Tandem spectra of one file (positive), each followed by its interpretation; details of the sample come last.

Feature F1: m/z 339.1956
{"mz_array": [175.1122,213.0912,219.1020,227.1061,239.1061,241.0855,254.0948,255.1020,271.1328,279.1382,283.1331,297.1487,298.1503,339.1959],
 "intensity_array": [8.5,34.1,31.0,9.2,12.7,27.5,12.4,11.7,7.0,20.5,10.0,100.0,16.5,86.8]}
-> Ion formula C22H27O3+; adduct and structure open. (p = 1.00). Eluted at 450 s.
Fragment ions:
  175.1122 = C12H15O+
  213.0912 = C14H13O2+
  219.1020 = C13H15O3+
  227.1061 = C15H15O2+
  239.1061 = C16H15O2+
  241.0855 = C15H13O3+
  255.1020 = C16H15O3+
  271.1328 = C17H19O3+
  279.1382 = C19H19O2+
  283.1331 = C18H19O3+
  297.1487 = C19H21O3+
  339.1959 = C22H27O3+ (precursor)

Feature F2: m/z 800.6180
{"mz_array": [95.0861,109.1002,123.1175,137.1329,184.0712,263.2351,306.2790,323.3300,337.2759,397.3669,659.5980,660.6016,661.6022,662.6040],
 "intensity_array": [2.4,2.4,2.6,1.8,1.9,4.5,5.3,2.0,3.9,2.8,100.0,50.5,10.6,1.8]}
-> phosphatidylethanolamine; PE 40:2; C45H86NO8P; [M+H]+. Eluted at 621 s.
Fragment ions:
  306.2790 = C20H36NO+
  659.5980 = C43H79O4+
  660.6016 = C43H80O4+•

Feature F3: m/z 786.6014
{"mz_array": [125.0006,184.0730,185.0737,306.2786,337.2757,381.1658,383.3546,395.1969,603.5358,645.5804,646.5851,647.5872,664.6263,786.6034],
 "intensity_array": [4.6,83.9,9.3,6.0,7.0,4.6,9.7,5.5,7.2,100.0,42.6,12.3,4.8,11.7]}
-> Ion formula C44H85NO8P+; adduct and structure open. Likely class: Glycerophospholipids. (p = 1.00). Eluted at 556 s.
Fragment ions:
  125.0006 = C2H6O4P+
  184.0730 = C5H15NO4P+
  306.2786 = C20H36NO+
  381.1658 = C16H30O8P+
  395.1969 = C21H32O5P+
  603.5358 = C39H71O4+
  645.5804 = C42H77O4+
  786.6034 = C44H85NO8P+ (precursor)

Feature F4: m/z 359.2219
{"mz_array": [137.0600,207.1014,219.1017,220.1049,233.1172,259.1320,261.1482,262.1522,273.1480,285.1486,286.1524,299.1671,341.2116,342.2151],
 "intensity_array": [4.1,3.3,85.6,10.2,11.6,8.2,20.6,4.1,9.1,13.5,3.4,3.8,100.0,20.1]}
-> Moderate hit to Cannabidiolic acid, C=C(C)C1CCC(C)=CC1c1c(O)cc(CCCCC)c(C(=O)O)c1O; C22H30O4 as [M+H]+. The formula is firmer than the structure. Eluted at 463 s.
Fragment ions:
  207.1014 = C12H15O3+
  219.1017 = C13H15O3+
  233.1172 = C14H17O3+
  261.1482 = C16H21O3+
  273.1480 = C17H21O3+
  285.1486 = C18H21O3+
  341.2116 = C22H29O3+

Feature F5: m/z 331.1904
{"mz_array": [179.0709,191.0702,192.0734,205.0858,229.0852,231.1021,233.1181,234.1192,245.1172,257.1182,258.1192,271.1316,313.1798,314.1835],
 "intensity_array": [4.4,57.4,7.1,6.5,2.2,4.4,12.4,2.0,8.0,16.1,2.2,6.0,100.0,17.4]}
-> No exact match. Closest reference: Cannabidiolic acid, C=C(C)C1CCC(C)=CC1c1c(O)cc(CCCCC)c(C(=O)O)c1O ([M+H]+ 359.2217), shifted by -28.0313 (-C2H4). So [M+H]+ of C20H26O4. The scaffold is a hypothesis. Eluted at 482 s.
Fragment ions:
  179.0709 = C10H11O3+
  191.0702 = C11H11O3+
  205.0858 = C12H13O3+
  233.1181 = C14H17O3+
  245.1172 = C15H17O3+
  271.1316 = C17H19O3+
  313.1798 = C20H25O3+

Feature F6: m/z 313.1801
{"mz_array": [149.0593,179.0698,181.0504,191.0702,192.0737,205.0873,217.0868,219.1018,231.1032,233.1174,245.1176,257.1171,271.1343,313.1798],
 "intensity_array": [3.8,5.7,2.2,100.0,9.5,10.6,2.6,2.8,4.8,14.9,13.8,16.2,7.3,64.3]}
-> Ion formula C20H25O3+; adduct and structure open. (p = 0.99). Eluted at 484 s.
Fragment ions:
  179.0698 = C10H11O3+
  191.0702 = C11H11O3+
  233.1174 = C14H17O3+
  245.1176 = C15H17O3+
  257.1171 = C16H17O3+
  313.1798 = C20H25O3+ (precursor)
Possible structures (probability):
  Cannabidivarinic acid, C=C(C)C1CCC(C)=CC1c1c(O)cc(CCC)c(C(=O)O)c1O as [M+H-H2O]+, p=21%
  C=C(C)C1CCC(C)=CC1c1c(O)cc(C=CC(C)=O)cc1O as [M+H]+, p=19%
  CCCc1cc2c(c(O)c1C(=O)O)C1C=C(C)CCC1C(C)(C)O2 as [M+H-H2O]+, p=5%
  not listed, p=55%

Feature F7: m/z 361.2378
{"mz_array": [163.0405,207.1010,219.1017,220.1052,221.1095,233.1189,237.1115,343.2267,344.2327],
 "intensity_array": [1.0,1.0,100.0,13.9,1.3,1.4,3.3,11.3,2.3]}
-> Likely formula C22H32O4 ([M+H]+, ion C22H33O4+). (p = 0.88). Eluted at 471 s.
Fragment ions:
  219.1017 = C13H15O3+
  343.2267 = C22H31O3+
Possible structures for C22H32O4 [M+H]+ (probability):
  Cannabigerolic acid, CCCCCc1cc(O)c(CC=C(C)CCC=C(C)C)c(O)c1C(=O)O, p=26%
  CCCCCc1cc2c(c(O)c1C(=O)O)CC=C(C)CCCC(C)(C)O2, p=4%
  not listed, p=70%

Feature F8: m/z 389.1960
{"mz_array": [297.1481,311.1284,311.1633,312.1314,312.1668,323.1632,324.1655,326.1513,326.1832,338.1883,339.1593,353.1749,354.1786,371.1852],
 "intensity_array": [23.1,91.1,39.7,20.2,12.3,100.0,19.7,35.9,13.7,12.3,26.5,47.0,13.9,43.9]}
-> Ion formula C22H29O6+; adduct and structure open. (p = 0.97). Eluted at 460 s.
Fragment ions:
  297.1481 = C19H21O3+
  311.1284 = C19H19O4+
  311.1633 = C20H23O3+
  323.1632 = C21H23O3+
  326.1513 = C20H22O4+•
  339.1593 = C21H23O4+
  353.1749 = C22H25O4+
  371.1852 = C22H27O5+

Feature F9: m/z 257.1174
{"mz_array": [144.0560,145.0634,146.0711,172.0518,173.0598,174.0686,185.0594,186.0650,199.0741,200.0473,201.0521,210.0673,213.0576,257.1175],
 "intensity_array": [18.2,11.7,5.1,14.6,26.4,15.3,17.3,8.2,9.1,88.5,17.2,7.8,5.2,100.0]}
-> Ion formula C16H17O3+; adduct and structure open. (p = 0.99). Eluted at 432 s.
Fragment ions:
  144.0560 = C10H8O+•
  172.0518 = C11H8O2+•
  173.0598 = C11H9O2+
  185.0594 = C12H9O2+
  200.0473 = C12H8O3+•
  257.1175 = C16H17O3+ (precursor)

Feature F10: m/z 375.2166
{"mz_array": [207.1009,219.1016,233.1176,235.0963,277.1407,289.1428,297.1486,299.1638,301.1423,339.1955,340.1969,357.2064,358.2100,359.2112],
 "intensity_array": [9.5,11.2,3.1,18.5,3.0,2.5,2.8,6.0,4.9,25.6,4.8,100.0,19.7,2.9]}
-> Likely formula C22H30O5 ([M+H]+, ion C22H31O5+). (p = 0.96). Eluted at 473 s.
Fragment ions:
  207.1009 = C12H15O3+
  219.1016 = C13H15O3+
  235.0963 = C13H15O4+
  299.1638 = C19H23O3+
  301.1423 = C18H21O4+
  339.1955 = C22H27O3+
  357.2064 = C22H29O4+
Possible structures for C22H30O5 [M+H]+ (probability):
  C=C(C)C1CCC(C)(O)C2Oc3cc(CCCCC)c(C(=O)O)c(O)c3C12, p=8%
  Cannabielsoic acid B, C=C(C)C1CCC(C)(O)C2Oc3c(C(=O)O)c(CCCCC)cc(O)c3C12, p=6%
  CCCCCc1cc2c(c(O)c1C(=O)O)C1C=C(C)CCC1(O)C(C)(C)O2, p=5%
  not listed, p=81%

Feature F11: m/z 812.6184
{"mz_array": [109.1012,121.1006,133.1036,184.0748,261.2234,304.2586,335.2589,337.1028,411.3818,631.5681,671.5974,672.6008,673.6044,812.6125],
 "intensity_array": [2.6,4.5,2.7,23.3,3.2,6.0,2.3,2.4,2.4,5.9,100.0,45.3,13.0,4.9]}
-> Ion formula C46H87NO8P+; adduct and structure open. Likely class: Glycerophospholipids. (p = 0.98). Eluted at 590 s.
Fragment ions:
  121.1006 = C9H13+
  184.0748 = C12H10NO+
  671.5974 = C44H79O4+
  812.6125 = C46H87NO8P+ (precursor)

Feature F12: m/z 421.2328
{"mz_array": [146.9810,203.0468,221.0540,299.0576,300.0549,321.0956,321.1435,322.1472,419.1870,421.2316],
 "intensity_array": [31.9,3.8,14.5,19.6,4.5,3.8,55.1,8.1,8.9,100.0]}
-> Likely formula C18H39O7P ([M+Na]+, ion C18H39NaO7P+). Likely class: Organic phosphoric acids and derivatives. (p = 0.96). Eluted at 439 s.
Fragment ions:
  146.9810 = C2H5NaO4P+
  221.0540 = C6H15NaO5P+
  321.1435 = C12H27NaO6P+
  421.2316 = C18H39NaO7P+ (precursor)
Possible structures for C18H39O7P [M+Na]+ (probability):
  Tri(butoxyethyl)phosphate, CCCCOCCOP(=O)(OCCOCCCC)OCCOCCCC, p=17%
  not listed, p=83%

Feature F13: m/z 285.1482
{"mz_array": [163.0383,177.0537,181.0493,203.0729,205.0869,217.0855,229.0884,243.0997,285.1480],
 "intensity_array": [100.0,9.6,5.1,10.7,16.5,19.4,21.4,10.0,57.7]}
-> Ion formula C18H21O3+; adduct and structure open. (p = 0.98). Eluted at 449 s.
Fragment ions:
  163.0383 = C9H7O3+
  177.0537 = C10H9O3+
  217.0855 = C13H13O3+
  285.1480 = C18H21O3+ (precursor)

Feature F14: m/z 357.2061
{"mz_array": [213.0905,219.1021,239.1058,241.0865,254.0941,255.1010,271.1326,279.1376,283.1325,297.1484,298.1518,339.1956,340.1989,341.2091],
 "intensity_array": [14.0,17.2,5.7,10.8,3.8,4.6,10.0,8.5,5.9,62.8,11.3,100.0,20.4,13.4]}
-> Ion formula C22H29O4+; adduct and structure open. (p = 1.00). Eluted at 450 s.
Fragment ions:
  213.0905 = C14H13O2+
  219.1021 = C13H15O3+
  239.1058 = C16H15O2+
  241.0865 = C15H13O3+
  255.1010 = C16H15O3+
  271.1326 = C17H19O3+
  279.1376 = C19H19O2+
  283.1325 = C18H19O3+
  297.1484 = C19H21O3+
  339.1956 = C22H27O3+

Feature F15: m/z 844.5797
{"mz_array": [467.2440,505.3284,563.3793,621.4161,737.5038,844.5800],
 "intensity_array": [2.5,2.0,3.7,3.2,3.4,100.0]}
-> Unassigned. Eluted at 634 s.

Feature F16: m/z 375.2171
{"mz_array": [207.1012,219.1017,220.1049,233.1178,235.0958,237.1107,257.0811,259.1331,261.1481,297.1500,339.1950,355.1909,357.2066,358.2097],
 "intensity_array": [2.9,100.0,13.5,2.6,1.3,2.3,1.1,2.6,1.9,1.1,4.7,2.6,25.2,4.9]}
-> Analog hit: Cannabigerolic acid | CCCCCc1cc(O)c(CC=C(C)CCC=C(C)C)c(O)c1C(=O)O | [M+H]+ | delta +13.9793 | +O -H2. So [M+H]+ of C22H30O5. Likely change: CH2 oxidized to a carbonyl. Treat the relationship as a lead only. Eluted at 435 s.
Fragment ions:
  207.1012 = C12H15O3+
  219.1017 = C13H15O3+
  233.1178 = C14H17O3+
  235.0958 = C13H15O4+
  261.1481 = C16H21O3+
  357.2066 = C22H29O4+

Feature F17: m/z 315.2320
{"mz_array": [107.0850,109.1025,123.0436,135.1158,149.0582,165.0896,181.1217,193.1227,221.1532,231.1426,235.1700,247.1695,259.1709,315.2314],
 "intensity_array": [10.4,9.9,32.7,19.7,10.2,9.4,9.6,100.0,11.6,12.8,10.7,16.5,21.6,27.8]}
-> Likely formula C21H30O2 ([M+H]+, ion C21H31O2+). (p = 0.98). Eluted at 506 s.
Fragment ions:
  107.0850 = C8H11+
  123.0436 = C7H7O2+
  135.1158 = C10H15+
  181.1217 = C11H17O2+
  193.1227 = C12H17O2+
  221.1532 = C14H21O2+
  235.1700 = C15H23O2+
  247.1695 = C16H23O2+
  315.2314 = C21H31O2+ (precursor)
Possible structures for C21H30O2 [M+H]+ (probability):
  Cannabidiol, C=C(C)C1CCC(C)=CC1c1c(O)cc(CCCCC)cc1O, p=17%
  delta9-Tetrahydrocannabinol, CCCCCc1cc(O)c2c(c1)OC(C)(C)C1CCC(C)=CC21, p=15%
  Abnormal cannabidiol, C=C(C)C1CCC(C)=CC1c1c(O)cc(O)cc1CCCCC, p=8%
  Isotetrahydrocannabinol, C=C(C)C1CCC2(C)CC1c1c(O)cc(CCCCC)cc1O2, p=6%
  CC=CC1CCC(C)=CC1c1c(O)cc(CCCCC)cc1O, p=4%
  not listed, p=50%

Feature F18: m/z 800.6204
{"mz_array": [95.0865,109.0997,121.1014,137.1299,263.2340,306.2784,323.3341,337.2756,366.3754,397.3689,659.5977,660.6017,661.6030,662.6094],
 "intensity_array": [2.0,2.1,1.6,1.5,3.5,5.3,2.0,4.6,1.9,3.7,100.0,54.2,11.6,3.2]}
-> phosphatidylethanolamine; PE 40:2; C45H86NO8P; [M+H]+. Sum composition; the individual chains are not resolved. Eluted at 652 s.
Fragment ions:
  306.2784 = C20H36NO+
  659.5977 = C43H79O4+
  660.6017 = C43H80O4+•

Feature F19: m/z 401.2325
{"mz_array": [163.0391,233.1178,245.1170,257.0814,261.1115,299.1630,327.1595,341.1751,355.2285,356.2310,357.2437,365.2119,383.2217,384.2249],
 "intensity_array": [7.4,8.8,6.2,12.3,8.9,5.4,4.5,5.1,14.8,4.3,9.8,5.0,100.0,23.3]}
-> Ion formula C24H33O5+; adduct and structure open. (p = 0.98). Eluted at 504 s.
Fragment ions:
  163.0391 = C9H7O3+
  233.1178 = C14H17O3+
  245.1170 = C15H17O3+
  257.0814 = C15H13O4+
  261.1115 = C15H17O4+
  299.1630 = C19H23O3+
  327.1595 = C20H23O4+
  341.1751 = C21H25O4+
  357.2437 = C23H33O3+
  365.2119 = C24H29O3+
  383.2217 = C24H31O4+

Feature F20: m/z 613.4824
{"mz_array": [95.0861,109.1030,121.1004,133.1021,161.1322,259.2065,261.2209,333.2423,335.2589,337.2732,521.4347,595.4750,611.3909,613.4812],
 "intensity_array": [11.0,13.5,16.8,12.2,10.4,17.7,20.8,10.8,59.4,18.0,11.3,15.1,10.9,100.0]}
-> Likely formula C39H64O5 ([M+H]+, ion C39H65O5+). (p = 0.91). Eluted at 611 s.
Fragment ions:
  95.0861 = C7H11+
  121.1004 = C9H13+
  133.1021 = C10H13+
  161.1322 = C12H17+
  259.2065 = C18H27O+
  261.2209 = C18H29O+
  333.2423 = C21H33O3+
  335.2589 = C21H35O3+
  337.2732 = C21H37O3+
  521.4347 = C36H57O2+
  613.4812 = C39H65O5+ (precursor)

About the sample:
Source given for the study: food metagenome
Mass spectrometer: maXis
Study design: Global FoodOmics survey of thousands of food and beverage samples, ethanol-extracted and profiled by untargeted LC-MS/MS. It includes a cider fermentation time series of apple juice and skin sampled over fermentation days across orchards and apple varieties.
Extract: ethanol-water
Method: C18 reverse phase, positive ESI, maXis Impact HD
Material: food
Title: GFOP - Food - Plate1-26;28
Repository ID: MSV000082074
